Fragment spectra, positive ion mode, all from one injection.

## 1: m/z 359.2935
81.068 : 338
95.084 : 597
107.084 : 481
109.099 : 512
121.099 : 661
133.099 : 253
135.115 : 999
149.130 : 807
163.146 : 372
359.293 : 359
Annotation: Composition C24H39O2+; not identified further. Likely class: Steroids and steroid derivatives. Eluted at 6.8 min.
Annotated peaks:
  359.293 precursor
  163.146 C12H19+
  149.130 C11H17+
  135.115 C10H15+
  133.099 C10H13+
  121.099 C9H13+
  109.099 C8H13+
  107.084 C8H11+
  95.084 C7H11+
  81.068 C6H9+

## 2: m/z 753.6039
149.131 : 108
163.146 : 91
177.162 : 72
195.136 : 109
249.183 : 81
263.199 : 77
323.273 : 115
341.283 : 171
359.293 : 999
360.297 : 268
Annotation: Composition C48H81O6+; not identified further. Likely class: Steroids and steroid derivatives. Eluted at 6.8 min.
Annotated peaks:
  359.293 C24H39O2+
  341.283 C24H37O+
  323.273 C24H35+
  263.199 C17H27O2+
  249.183 C16H25O2+
  195.136 C12H19O2+
  177.162 C13H21+
  163.146 C12H19+
  149.131 C11H17+

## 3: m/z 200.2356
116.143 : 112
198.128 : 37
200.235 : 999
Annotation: Composition C13H30N+; not identified further. Likely class: Organonitrogen compounds. Eluted at 12.1 min.
Annotated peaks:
  200.235 precursor
  116.143 C7H18N+ (C6H12 lost)

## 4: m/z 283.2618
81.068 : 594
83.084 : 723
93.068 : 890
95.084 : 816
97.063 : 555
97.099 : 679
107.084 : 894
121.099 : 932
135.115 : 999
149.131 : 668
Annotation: Composition C18H35O2+; not identified further. Likely class: Fatty Acyls. Eluted at 7.0 min.
Annotated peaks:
  149.131 C11H17+
  135.115 C10H15+
  121.099 C9H13+
  107.084 C8H11+
  97.099 C7H13+
  97.063 C6H9O+
  95.084 C7H11+
  93.068 C7H9+
  83.084 C6H11+
  81.068 C6H9+

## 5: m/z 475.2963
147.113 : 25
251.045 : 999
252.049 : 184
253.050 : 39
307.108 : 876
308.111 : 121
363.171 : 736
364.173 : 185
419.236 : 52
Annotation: Likely formula C28H43O4P ([M+H]+, ion C28H44O4P+). Likely class: Organic phosphoric acids and derivatives. Eluted at 7.9 min.
Annotated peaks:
  363.171 C20H28O4P+
  307.108 C16H20O4P+
Ranked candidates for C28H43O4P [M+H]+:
  bis(2,4-ditert-butylphenyl) hydrogen phosphate, CC(C)(C)c1ccc(OP(=O)(O)Oc2ccc(C(C)(C)C)cc2C(C)(C)C)c(C(C)(C)C)c1, p=0.30
  bis(2,6-ditert-butylphenyl) hydrogen phosphate, CC(C)(C)c1cccc(C(C)(C)C)c1OP(=O)(O)Oc1c(C(C)(C)C)cccc1C(C)(C)C, p=0.07
  CC(C)(C)CC(C)(C)c1ccc(OP(=O)(O)Oc2ccc(C(C)(C)CC(C)(C)C)cc2)cc1, p=0.04
  bis(3,5-ditert-butylphenyl) hydrogen phosphate, CC(C)(C)c1cc(OP(=O)(O)Oc2cc(C(C)(C)C)cc(C(C)(C)C)c2)cc(C(C)(C)C)c1, p=0.03
  something else, p=0.56

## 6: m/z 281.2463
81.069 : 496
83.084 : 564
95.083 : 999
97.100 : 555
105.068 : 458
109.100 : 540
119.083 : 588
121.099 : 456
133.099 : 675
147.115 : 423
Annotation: Composition C18H33O2+; not identified further. Eluted at 6.6 min.
Annotated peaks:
  147.115 C11H15+
  133.099 C10H13+
  121.099 C9H13+
  119.083 C9H11+
  109.100 C8H13+
  105.068 C8H9+
  97.100 C7H13+
  95.083 C7H11+
  83.084 C6H11+
  81.069 C6H9+

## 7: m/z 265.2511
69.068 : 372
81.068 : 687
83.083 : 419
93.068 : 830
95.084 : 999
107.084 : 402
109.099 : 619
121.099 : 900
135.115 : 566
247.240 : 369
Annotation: Composition C18H33O+; not identified further. Eluted at 7.0 min.
Annotated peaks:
  247.240 C18H31+ (H2O lost)
  135.115 C10H15+
  121.099 C9H13+
  109.099 C8H13+
  107.084 C8H11+
  95.084 C7H11+
  93.068 C7H9+
  83.083 C6H11+
  69.068 C5H9+

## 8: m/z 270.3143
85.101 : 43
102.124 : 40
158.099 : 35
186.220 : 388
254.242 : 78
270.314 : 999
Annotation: Composition C18H40N+; not identified further. Likely class: Organonitrogen compounds. Eluted at 10.7 min.
Annotated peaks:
  270.314 precursor
  186.220 C12H28N+ (C6H12 lost)
  85.101 C6H13+

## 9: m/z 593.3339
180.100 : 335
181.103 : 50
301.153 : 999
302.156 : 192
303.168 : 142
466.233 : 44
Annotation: Likely formula C33H44N4O6 ([M+H]+, ion C33H45N4O6+). Likely class: Tetrapyrroles and derivatives. Eluted at 6.7 min.
Annotated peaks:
  466.233 C31H32NO3+
  303.168 C17H23N2O3+
  180.100 C10H14NO2+
Ranked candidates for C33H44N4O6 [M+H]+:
  Urobilinogen, CCC1=C(C)C(Cc2[nH]c(Cc3[nH]c(CC4NC(=O)C(C)=C4CC)c(C)c3CCC(=O)O)c(CCC(=O)O)c2C)NC1=O, p=0.45
  something else, p=0.55

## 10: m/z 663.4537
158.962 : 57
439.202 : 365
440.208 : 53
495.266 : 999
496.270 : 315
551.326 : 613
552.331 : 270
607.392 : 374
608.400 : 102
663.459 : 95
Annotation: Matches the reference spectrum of Tris(2,4-di-tert-butylphenyl)phosphate. Formula C42H63O4P, ion [M+H]+, structure CC(C)(C)c1ccc(OP(=O)(Oc2ccc(C(C)(C)C)cc2C(C)(C)C)Oc2ccc(C(C)(C)C)cc2C(C)(C)C)c(C(C)(C)C)c1. Eluted at 10.9 min.
Annotated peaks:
  551.326 C34H48O4P+
  439.202 C26H32O4P+

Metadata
Source: Homo sapiens
Acquired on: maXis
Preparation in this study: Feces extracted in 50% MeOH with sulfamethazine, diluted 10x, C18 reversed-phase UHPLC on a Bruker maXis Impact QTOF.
Sample: method: C18 RP-UHPLC, Bruker maXis Impact; clinical group: HIV infection with opioid and methamphetamine addiction; extract: 50% methanol; treatment: no buffer; material: feces
Data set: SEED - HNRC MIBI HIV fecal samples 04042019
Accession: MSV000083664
